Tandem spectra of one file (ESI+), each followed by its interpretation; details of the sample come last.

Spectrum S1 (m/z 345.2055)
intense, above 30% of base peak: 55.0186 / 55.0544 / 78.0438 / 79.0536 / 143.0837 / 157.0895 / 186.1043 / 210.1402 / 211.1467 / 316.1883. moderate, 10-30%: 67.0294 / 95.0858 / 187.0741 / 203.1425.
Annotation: Ion formula C21H29O4+; adduct and structure open. Estimated probability 0.96. Elutes at 6.5 min.
Fragment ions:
m/z 210.1402 C16H18+•
m/z 203.1425 C14H19O+
m/z 186.1043 C13H14O+•
m/z 95.0858 C7H11+
m/z 79.0536 C6H7+
m/z 55.0544 C4H7+
m/z 55.0186 C3H3O+

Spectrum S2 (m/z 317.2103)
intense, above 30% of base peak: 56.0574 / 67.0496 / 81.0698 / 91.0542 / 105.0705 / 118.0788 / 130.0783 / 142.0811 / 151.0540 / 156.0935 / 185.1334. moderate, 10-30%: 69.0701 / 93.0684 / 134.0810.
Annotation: Ion formula C20H29O3+; adduct and structure open. Estimated probability 0.94. Elutes at 6.6 min.
Ranked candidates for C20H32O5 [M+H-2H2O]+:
PGI2, CCCCCC(O)C=CC1C(O)CC2OC(=CCCCC(=O)O)CC21 (0.09)
Prostaglandin H2, CCCCCC(O)C=CC1C2CC(OO2)C1CC=CCCCC(=O)O (0.06)
other (0.85)
Fragment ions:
m/z 156.0935 C12H12+•
m/z 151.0540 C12H7+
m/z 130.0783 C10H10+•
m/z 105.0705 C8H9+
m/z 91.0542 C7H7+
m/z 81.0698 C6H9+
m/z 69.0701 C5H9+

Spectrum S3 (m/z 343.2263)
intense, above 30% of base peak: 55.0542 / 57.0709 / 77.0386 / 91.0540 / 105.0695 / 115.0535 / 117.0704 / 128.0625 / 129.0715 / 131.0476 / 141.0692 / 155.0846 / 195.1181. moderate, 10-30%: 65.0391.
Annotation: Ion formula C22H31O3+; adduct and structure open. Estimated probability 1.00. Elutes at 6.2 min.
Ranked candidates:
Iloprost, CC#CCC(C)C(O)C=CC1C(O)CC2CC(=CCCCC(=O)O)CC21 as [M+H-H2O]+ (0.16)
COC(=O)C1(C)CCCC2(C)c3cc(C=O)c(C(C)C)cc3CCC12 as [M+H]+ (0.04)
COC(=O)CC1(C)CCCC2(C)c3ccc(C(C)C)cc3C(=O)CC12 as [M+H]+ (0.03)
CCC(C=C(C)C=Cc1ccccc1)=CC(C)C(O)C(C)C(=O)OC as [M+H]+ (0.03)
other (0.74)
Fragment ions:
m/z 155.0846 C12H11+
m/z 141.0692 C11H9+
m/z 128.0625 C10H8+•
m/z 117.0704 C9H9+
m/z 115.0535 C9H7+
m/z 105.0695 C8H9+
m/z 91.0540 C7H7+
m/z 77.0386 C6H5+
m/z 65.0391 C5H5+
m/z 55.0542 C4H7+

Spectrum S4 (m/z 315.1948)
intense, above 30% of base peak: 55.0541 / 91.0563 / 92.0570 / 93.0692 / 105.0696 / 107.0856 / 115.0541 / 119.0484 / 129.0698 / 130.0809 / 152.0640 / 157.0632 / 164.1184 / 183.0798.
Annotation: Ion formula C20H27O3+; adduct and structure open. Estimated probability 0.97. Elutes at 7.0 min.
Fragment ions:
m/z 183.0798 C13H11O+
m/z 164.1184 C11H16O+•
m/z 129.0698 C10H9+
m/z 119.0484 C8H7O+
m/z 115.0541 C9H7+
m/z 107.0856 C8H11+
m/z 105.0696 C8H9+
m/z 93.0692 C7H9+
m/z 55.0541 C4H7+

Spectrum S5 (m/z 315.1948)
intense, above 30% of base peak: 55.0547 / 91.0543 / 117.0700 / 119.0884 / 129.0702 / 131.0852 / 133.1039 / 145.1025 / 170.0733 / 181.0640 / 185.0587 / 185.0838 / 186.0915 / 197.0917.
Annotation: Ion formula C20H27O3+; adduct and structure open. Estimated probability 0.99. Elutes at 6.5 min.
Fragment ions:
m/z 185.0587 C12H9O2+
m/z 170.0733 C12H10O+•
m/z 131.0852 C10H11+
m/z 129.0702 C10H9+
m/z 117.0700 C9H9+
m/z 91.0543 C7H7+
m/z 55.0547 C4H7+

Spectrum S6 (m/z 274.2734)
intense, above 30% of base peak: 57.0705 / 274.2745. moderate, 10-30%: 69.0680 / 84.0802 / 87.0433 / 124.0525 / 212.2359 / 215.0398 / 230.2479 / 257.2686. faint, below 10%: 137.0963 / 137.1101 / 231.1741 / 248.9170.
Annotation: Ion formula C16H36NO2+; adduct and structure open. Estimated probability 0.91. Elutes at 6.3 min.
Fragment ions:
m/z 274.2745 C16H36NO2+ precursor
m/z 230.2479 C14H32NO+ loss of C2H4O
m/z 87.0433 C4H7O2+
m/z 84.0802 C5H10N+
m/z 57.0705 C4H9+

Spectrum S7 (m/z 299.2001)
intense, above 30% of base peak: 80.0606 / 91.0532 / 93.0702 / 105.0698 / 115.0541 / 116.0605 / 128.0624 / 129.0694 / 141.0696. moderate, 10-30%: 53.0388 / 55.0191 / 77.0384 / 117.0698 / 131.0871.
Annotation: Ion formula C20H27O2+; adduct and structure open. Estimated probability 1.00. Elutes at 7.0 min.
Fragment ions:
m/z 141.0696 C11H9+
m/z 129.0694 C10H9+
m/z 128.0624 C10H8+•
m/z 117.0698 C9H9+
m/z 115.0541 C9H7+
m/z 105.0698 C8H9+
m/z 93.0702 C7H9+
m/z 91.0532 C7H7+
m/z 77.0384 C6H5+
m/z 53.0388 C4H5+

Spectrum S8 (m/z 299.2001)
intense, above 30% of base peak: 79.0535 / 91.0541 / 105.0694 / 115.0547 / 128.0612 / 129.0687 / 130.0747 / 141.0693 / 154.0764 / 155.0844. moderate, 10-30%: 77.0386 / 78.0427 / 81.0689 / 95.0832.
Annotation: Ion formula C20H27O2+; adduct and structure open. Estimated probability 1.00. Elutes at 6.9 min.
Fragment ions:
m/z 155.0844 C12H11+
m/z 141.0693 C11H9+
m/z 128.0612 C10H8+•
m/z 115.0547 C9H7+
m/z 105.0694 C8H9+
m/z 91.0541 C7H7+
m/z 81.0689 C6H9+
m/z 79.0535 C6H7+
m/z 77.0386 C6H5+

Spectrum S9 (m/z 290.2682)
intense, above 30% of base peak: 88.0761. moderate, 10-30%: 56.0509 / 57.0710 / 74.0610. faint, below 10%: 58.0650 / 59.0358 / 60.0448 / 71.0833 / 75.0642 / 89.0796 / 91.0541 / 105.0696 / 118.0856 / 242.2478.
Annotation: Ion formula C16H36NO3+; adduct and structure open. Likely class: Organonitrogen compounds. Estimated probability 0.99. Elutes at 6.4 min.
Ranked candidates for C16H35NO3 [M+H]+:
N,N-bis(2-hydroxyethyl)dodecan-1-amine oxide, CCCCCCCCCCCC[N+]([O-])(CCO)CCO (0.35)
other (0.65)
Fragment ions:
m/z 242.2478 C15H32NO+ loss of CH4O2
m/z 118.0856 C5H12NO2+
m/z 88.0761 C4H10NO+
m/z 58.0650 C3H8N+

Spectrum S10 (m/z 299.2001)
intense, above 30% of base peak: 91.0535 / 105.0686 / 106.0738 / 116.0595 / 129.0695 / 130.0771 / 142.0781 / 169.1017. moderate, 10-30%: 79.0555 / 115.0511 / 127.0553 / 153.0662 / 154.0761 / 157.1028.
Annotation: Ion formula C20H27O2+; adduct and structure open. Estimated probability 0.93. Elutes at 7.0 min.
Fragment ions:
m/z 169.1017 C13H13+
m/z 142.0781 C11H10+•
m/z 130.0771 C10H10+•
m/z 129.0695 C10H9+
m/z 91.0535 C7H7+

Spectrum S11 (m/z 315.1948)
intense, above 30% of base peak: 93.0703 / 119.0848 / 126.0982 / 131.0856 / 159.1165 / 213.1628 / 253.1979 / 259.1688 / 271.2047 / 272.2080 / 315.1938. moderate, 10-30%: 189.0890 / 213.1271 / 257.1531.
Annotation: Ion formula C20H27O3+; adduct and structure open. Estimated probability 0.99. Elutes at 6.6 min.
Fragment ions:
m/z 315.1938 C20H27O3+ precursor
m/z 271.2047 C19H27O+ loss of CO2
m/z 259.1688 C17H23O2+ loss of C3H4O
m/z 257.1531 C17H21O2+ loss of C3H6O
m/z 213.1628 C16H21+
m/z 213.1271 C15H17O+
m/z 159.1165 C12H15+
m/z 131.0856 C10H11+
m/z 119.0848 C9H11+
m/z 93.0703 C7H9+

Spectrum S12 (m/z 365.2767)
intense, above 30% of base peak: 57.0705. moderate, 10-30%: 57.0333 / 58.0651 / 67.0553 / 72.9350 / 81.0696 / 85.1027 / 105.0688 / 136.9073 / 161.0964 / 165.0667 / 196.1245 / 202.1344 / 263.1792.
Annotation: Lauramidopropyl betaine, CCCCCCCCCCCC(=O)NCCC[N+](C)(C)CC(=O)[O-] or a close isomer (C19H38N2O3, [M+Na]+). Estimated probability 0.94. Elutes at 6.3 min.
Ranked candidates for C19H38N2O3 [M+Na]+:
Lauramidopropyl betaine, CCCCCCCCCCCC(=O)NCCC[N+](C)(C)CC(=O)[O-] (0.94)
other (0.06)
Fragment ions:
m/z 161.0964 C11H13O+
m/z 105.0688 C8H9+
m/z 81.0696 C6H9+
m/z 58.0651 C3H8N+
m/z 57.0705 C4H9+
m/z 57.0333 C3H5O+

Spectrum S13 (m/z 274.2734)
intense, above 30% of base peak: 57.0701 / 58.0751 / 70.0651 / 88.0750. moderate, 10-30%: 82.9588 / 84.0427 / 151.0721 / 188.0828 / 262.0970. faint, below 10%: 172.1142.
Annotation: Ion C16H36NO2+, likely [M+H]+ of C16H35NO2; structure open. Estimated probability 0.99. Elutes at 6.3 min.
Ranked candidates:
Lauryldiethanolamine, CCCCCCCCCCCCN(CCO)CCO as [M+H]+ (0.47)
Palmitic acid, CCCCCCCCCCCCCCCC(=O)O as [M+NH4]+ (0.07)
other (0.46)
Fragment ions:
m/z 88.0750 C4H10NO+
m/z 70.0651 C4H8N+
m/z 57.0701 C4H9+

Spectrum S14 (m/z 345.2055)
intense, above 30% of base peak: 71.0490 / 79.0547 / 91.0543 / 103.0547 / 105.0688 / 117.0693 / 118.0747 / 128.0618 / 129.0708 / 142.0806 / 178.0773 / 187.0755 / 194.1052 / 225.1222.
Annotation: Ion formula C21H29O4+; adduct and structure open. Estimated probability 0.99. Elutes at 6.2 min.
Fragment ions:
m/z 187.0755 C12H11O2+
m/z 178.0773 C14H10+•
m/z 128.0618 C10H8+•
m/z 117.0693 C9H9+
m/z 105.0688 C8H9+
m/z 103.0547 C8H7+
m/z 91.0543 C7H7+
m/z 79.0547 C6H7+
m/z 71.0490 C4H7O+

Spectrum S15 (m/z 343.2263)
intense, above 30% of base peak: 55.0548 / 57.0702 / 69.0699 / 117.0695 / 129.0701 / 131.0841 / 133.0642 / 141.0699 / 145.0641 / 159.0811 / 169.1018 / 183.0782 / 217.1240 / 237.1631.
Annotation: Ion formula C22H31O3+; adduct and structure open. Estimated probability 0.97. Elutes at 6.2 min.
Fragment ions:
m/z 237.1631 C18H21+
m/z 169.1018 C13H13+
m/z 159.0811 C11H11O+
m/z 145.0641 C10H9O+
m/z 141.0699 C11H9+
m/z 133.0642 C9H9O+
m/z 129.0701 C10H9+
m/z 117.0695 C9H9+
m/z 69.0699 C5H9+
m/z 57.0702 C4H9+
m/z 55.0548 C4H7+

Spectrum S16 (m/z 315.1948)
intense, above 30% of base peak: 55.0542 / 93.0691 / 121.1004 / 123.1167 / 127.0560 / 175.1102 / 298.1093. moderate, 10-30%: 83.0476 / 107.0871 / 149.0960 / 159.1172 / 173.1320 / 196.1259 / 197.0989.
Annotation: Ion formula C20H27O3+; adduct and structure open. Estimated probability 0.94. Elutes at 6.6 min.
Fragment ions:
m/z 173.1320 C13H17+
m/z 159.1172 C12H15+
m/z 149.0960 C10H13O+
m/z 123.1167 C9H15+
m/z 121.1004 C9H13+
m/z 93.0691 C7H9+
m/z 55.0542 C4H7+

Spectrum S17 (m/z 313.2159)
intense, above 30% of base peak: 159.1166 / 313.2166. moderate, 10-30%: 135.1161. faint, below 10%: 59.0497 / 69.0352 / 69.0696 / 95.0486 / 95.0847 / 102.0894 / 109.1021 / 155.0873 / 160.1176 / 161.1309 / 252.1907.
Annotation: Ion formula C21H29O2+; adduct and structure open. Estimated probability 0.91. Elutes at 7.3 min.
Fragment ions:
m/z 313.2166 C21H29O2+ precursor
m/z 159.1166 C12H15+
m/z 135.1161 C10H15+
m/z 95.0847 C7H11+
m/z 95.0486 C6H7O+
m/z 69.0696 C5H9+
m/z 59.0497 C3H7O+

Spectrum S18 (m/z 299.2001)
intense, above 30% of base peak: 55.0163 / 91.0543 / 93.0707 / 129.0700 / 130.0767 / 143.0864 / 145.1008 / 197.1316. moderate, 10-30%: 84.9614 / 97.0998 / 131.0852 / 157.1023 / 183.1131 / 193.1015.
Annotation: Ion formula C20H27O2+; adduct and structure open. Estimated probability 0.93. Elutes at 7.0 min.
Fragment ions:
m/z 197.1316 C15H17+
m/z 145.1008 C11H13+
m/z 131.0852 C10H11+
m/z 130.0767 C10H10+•
m/z 129.0700 C10H9+
m/z 93.0707 C7H9+
m/z 91.0543 C7H7+

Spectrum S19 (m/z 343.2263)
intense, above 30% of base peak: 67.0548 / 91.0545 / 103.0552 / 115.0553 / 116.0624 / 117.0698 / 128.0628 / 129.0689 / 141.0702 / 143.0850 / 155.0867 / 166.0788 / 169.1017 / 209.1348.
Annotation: Ion formula C22H31O3+; adduct and structure open. Estimated probability 1.00. Elutes at 6.2 min.
Fragment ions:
m/z 169.1017 C13H13+
m/z 143.0850 C11H11+
m/z 141.0702 C11H9+
m/z 129.0689 C10H9+
m/z 128.0628 C10H8+•
m/z 117.0698 C9H9+
m/z 116.0624 C9H8+•
m/z 91.0545 C7H7+
m/z 67.0548 C5H7+

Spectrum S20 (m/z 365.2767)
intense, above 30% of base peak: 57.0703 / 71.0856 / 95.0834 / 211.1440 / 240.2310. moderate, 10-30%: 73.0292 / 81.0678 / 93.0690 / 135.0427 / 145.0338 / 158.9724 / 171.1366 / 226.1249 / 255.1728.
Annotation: Lauramidopropyl betaine, CCCCCCCCCCCC(=O)NCCC[N+](C)(C)CC(=O)[O-] or a close isomer (C19H38N2O3, [M+Na]+). Estimated probability 1.00. Elutes at 6.3 min.
Ranked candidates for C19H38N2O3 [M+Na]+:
Lauramidopropyl betaine, CCCCCCCCCCCC(=O)NCCC[N+](C)(C)CC(=O)[O-] (1.00)
other (0.00)
Fragment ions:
m/z 240.2310 C15H30NO+
m/z 211.1440 C11H19N2O2+
m/z 93.0690 C7H9+
m/z 73.0292 C3H5O2+
m/z 71.0856 C5H11+
m/z 57.0703 C4H9+

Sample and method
Organism or sample type: Tolypocladium inflatum
Acquired on: 6545 Q-TOF LC/MS
Preparation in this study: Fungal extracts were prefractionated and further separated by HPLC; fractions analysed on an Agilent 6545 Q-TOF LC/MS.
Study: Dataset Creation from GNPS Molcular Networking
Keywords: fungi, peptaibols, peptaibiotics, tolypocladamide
